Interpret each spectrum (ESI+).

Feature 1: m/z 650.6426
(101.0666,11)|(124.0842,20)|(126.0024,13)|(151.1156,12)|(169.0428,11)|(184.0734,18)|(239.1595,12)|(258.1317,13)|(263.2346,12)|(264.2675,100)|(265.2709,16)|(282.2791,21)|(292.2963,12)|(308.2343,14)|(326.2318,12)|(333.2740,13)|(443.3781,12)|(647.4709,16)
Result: ceramide; Cer 18:1;O2/24:0; C42H83NO3; [M+H]+. Eluted at 10.2 min.
Assigned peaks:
  263.2346 = C18H31O+
  264.2675 = C18H34N+
  282.2791 = C18H36NO+

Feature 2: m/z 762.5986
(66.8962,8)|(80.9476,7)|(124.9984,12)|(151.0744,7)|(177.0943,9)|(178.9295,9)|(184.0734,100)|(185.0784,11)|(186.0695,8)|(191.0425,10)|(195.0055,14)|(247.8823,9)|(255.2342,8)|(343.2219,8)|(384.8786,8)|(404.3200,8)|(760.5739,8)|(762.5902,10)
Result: Level 3: PC 34:0 | C42H84NO8P | [M+H]+. Eluted at 8.9 min.
Assigned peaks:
  124.9984 = C2H6O4P+
  151.0744 = C9H11O2+
  184.0734 = C5H15NO4P+
  195.0055 = C5H8O6P+
  343.2219 = C15H36O6P+

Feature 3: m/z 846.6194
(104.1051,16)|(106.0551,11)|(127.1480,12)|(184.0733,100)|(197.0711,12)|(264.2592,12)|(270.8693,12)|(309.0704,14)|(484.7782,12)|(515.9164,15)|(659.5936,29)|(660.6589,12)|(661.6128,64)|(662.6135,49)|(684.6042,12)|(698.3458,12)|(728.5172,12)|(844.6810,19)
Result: Level 3: PS 40:1 | C46H88NO10P | [M+H]+. Only the total of carbons and double bonds is known. Eluted at 13.3 min.
Assigned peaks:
  127.1480 = C9H19+
  659.5936 = C43H79O4+
  661.6128 = C43H81O4+
  684.6042 = C41H83NO4P+
  728.5172 = C40H75NO8P+

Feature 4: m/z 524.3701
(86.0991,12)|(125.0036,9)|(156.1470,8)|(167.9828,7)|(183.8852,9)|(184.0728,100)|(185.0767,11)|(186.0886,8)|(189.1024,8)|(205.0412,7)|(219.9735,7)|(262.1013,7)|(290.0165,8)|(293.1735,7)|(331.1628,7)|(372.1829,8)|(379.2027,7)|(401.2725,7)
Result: Ion formula C26H55NO7P+; adduct and structure open. Class: Glycerophospholipids. Eluted at 7.4 min.
Assigned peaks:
  184.0728 = C5H15NO4P+
  186.0886 = C5H17NO4P+

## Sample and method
MS platform: maXis
Run details: run type: medium control
Study: Bicarbonate and Pseudomonas 3D
Repository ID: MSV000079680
